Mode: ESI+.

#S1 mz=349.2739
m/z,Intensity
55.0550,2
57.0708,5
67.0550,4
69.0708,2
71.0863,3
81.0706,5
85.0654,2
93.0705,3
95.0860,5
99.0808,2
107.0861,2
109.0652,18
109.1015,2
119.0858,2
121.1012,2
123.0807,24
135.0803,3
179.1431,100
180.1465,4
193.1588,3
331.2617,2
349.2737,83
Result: Composition C22H37O3+; not identified further. Likely class: Fatty Acyls. Collision energy 27.5.
Fragment ions: 349.2737 C22H37O3+ precursor | 179.1431 C12H19O+ | 123.0807 C8H11O+ | 109.0652 C7H9O+ | 95.0860 C7H11+ | 81.0706 C6H9+ | 57.0708 C4H9+

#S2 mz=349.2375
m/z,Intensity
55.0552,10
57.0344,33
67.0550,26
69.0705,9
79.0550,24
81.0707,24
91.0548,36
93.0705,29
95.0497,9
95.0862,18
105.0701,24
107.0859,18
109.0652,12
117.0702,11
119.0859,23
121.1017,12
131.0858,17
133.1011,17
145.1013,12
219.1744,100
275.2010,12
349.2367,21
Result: Composition C21H33O4+; not identified further. Collision energy 27.5.
Fragment ions: 349.2367 C21H33O4+ precursor | 275.2010 C18H27O2+ | 219.1744 C15H23O+ | 145.1013 C11H13+ | 133.1011 C10H13+ | 131.0858 C10H11+ | 121.1017 C9H13+ | 119.0859 C9H11+ | 117.0702 C9H9+ | 109.0652 C7H9O+ | 107.0859 C8H11+ | 105.0701 C8H9+ | 95.0862 C7H11+ | 95.0497 C6H7O+ | 93.0705 C7H9+ | 91.0548 C7H7+ | 81.0707 C6H9+ | 79.0550 C6H7+ | 69.0705 C5H9+ | 67.0550 C5H7+ | 57.0344 C3H5O+ | 55.0552 C4H7+

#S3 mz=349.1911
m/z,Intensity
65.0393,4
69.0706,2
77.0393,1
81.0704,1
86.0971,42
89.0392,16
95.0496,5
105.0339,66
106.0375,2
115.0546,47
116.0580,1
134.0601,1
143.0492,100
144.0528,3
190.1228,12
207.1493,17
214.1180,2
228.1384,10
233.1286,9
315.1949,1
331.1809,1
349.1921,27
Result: Ion C22H25N2O2+, likely [M+H]+ of C22H24N2O2; structure open. Collision energy 27.5.
Fragment ions: 349.1921 C22H25N2O2+ precursor | 233.1286 C13H17N2O2+ | 228.1384 C15H18NO+ | 207.1493 C12H19N2O+ | 190.1228 C12H16NO+ | 143.0492 C10H7O+ | 115.0546 C9H7+ | 105.0339 C7H5O+ | 95.0496 C6H7O+ | 89.0392 C7H5+ | 86.0971 C5H12N+

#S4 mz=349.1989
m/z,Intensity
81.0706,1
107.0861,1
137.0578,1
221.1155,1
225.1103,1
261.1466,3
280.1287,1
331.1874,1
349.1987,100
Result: Ion C18H30NaO5+, likely [M+Na]+ of C18H30O5; structure open. Collision energy 27.5.
Fragment ions: 349.1987 C18H30NaO5+ precursor | 331.1874 C18H28NaO4+ | 261.1466 C14H22NaO3+ | 225.1103 C10H18NaO4+ | 221.1155 C11H18NaO3+ | 137.0578 C6H10NaO2+ | 107.0861 C8H11+ | 81.0706 C6H9+
Chance of each structure for C18H30O5 [M+Na]+: CCC(O)C1CC(C=CC=CCCCCCCCC(=O)O)OO1, p=9% | other, p=91%

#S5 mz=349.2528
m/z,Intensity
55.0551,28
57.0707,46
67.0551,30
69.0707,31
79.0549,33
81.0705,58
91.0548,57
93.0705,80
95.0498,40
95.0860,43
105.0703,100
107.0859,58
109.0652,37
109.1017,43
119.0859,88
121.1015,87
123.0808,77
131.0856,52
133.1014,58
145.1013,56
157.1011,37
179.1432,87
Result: Composition C25H33O+; not identified further. Collision energy 27.5.
Fragment ions: 179.1432 C12H19O+ | 157.1011 C12H13+ | 145.1013 C11H13+ | 133.1014 C10H13+ | 131.0856 C10H11+ | 123.0808 C8H11O+ | 121.1015 C9H13+ | 119.0859 C9H11+ | 109.1017 C8H13+ | 109.0652 C7H9O+ | 107.0859 C8H11+ | 105.0703 C8H9+ | 95.0860 C7H11+ | 95.0498 C6H7O+ | 93.0705 C7H9+ | 91.0548 C7H7+ | 81.0705 C6H9+ | 79.0549 C6H7+ | 69.0707 C5H9+ | 67.0551 C5H7+ | 57.0707 C4H9+ | 55.0551 C4H7+
Chance of each structure: CC(C=O)=CC=CC=C(C)C=CC=C(C)C=CC1C(C)=CC(O)CC1(C)C as [M+H-H2O]+, p=9% | CC(C=O)=CC=CC=C(C)C=CC=C(C)C=CC1C(C)=CC=CC1(C)C as [M+H]+ (in silico), p=4% | CC(C)=CC=CC(C)=CC=CC(C)=CC=CC=C(C)C=CC=C(C)C=O as [M+H]+ (in silico), p=3% | other, p=84%

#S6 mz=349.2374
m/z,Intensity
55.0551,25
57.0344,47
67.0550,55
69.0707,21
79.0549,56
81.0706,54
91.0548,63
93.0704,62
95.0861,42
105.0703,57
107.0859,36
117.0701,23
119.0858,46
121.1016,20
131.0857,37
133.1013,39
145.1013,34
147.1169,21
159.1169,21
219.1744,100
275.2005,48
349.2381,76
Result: Composition C21H33O4+; not identified further. Collision energy 27.5.
Fragment ions: 349.2381 C21H33O4+ precursor | 275.2005 C18H27O2+ | 219.1744 C15H23O+ | 159.1169 C12H15+ | 147.1169 C11H15+ | 145.1013 C11H13+ | 133.1013 C10H13+ | 131.0857 C10H11+ | 121.1016 C9H13+ | 119.0858 C9H11+ | 117.0701 C9H9+ | 107.0859 C8H11+ | 105.0703 C8H9+ | 95.0861 C7H11+ | 93.0704 C7H9+ | 91.0548 C7H7+ | 81.0706 C6H9+ | 79.0549 C6H7+ | 69.0707 C5H9+ | 67.0550 C5H7+ | 57.0344 C3H5O+ | 55.0551 C4H7+

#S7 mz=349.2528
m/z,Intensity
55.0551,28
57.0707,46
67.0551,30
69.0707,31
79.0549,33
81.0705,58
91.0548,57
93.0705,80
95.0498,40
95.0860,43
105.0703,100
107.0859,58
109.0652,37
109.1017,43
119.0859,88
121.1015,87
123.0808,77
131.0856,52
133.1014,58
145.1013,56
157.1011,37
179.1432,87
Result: Composition C25H33O+; not identified further. Collision energy 27.5.
Fragment ions: 179.1432 C12H19O+ | 157.1011 C12H13+ | 145.1013 C11H13+ | 133.1014 C10H13+ | 131.0856 C10H11+ | 123.0808 C8H11O+ | 121.1015 C9H13+ | 119.0859 C9H11+ | 109.1017 C8H13+ | 109.0652 C7H9O+ | 107.0859 C8H11+ | 105.0703 C8H9+ | 95.0860 C7H11+ | 95.0498 C6H7O+ | 93.0705 C7H9+ | 91.0548 C7H7+ | 81.0705 C6H9+ | 79.0549 C6H7+ | 69.0707 C5H9+ | 67.0551 C5H7+ | 57.0707 C4H9+ | 55.0551 C4H7+
Chance of each structure: CC(C=O)=CC=CC=C(C)C=CC=C(C)C=CC1C(C)=CC(O)CC1(C)C as [M+H-H2O]+, p=9% | CC(C=O)=CC=CC=C(C)C=CC=C(C)C=CC1C(C)=CC=CC1(C)C as [M+H]+ (in silico), p=4% | CC(C)=CC=CC(C)=CC=CC(C)=CC=CC=C(C)C=CC=C(C)C=O as [M+H]+ (in silico), p=3% | other, p=84%

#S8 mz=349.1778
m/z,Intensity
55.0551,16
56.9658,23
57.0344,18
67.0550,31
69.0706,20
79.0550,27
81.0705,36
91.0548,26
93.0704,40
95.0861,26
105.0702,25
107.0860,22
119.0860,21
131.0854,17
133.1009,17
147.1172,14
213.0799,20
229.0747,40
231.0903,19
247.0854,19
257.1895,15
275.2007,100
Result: Ion C18H30KO4+, likely [M+K]+ of C18H30O4; structure open. Collision energy 27.5.
Fragment ions: 275.2007 C18H27O2+ | 257.1895 C18H25O+ | 147.1172 C11H15+ | 133.1009 C10H13+ | 131.0854 C10H11+ | 119.0860 C9H11+ | 107.0860 C8H11+ | 105.0702 C8H9+ | 95.0861 C7H11+ | 93.0704 C7H9+ | 91.0548 C7H7+ | 81.0705 C6H9+ | 79.0550 C6H7+ | 69.0706 C5H9+ | 67.0550 C5H7+ | 57.0344 C3H5O+ | 55.0551 C4H7+

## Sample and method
Study organism: Sagittaria trifolia
Mass spectrometer: Q Exactive
Dataset: Reference metabolome of Sagittaria trifolia, several tissues, redundant spectra removed
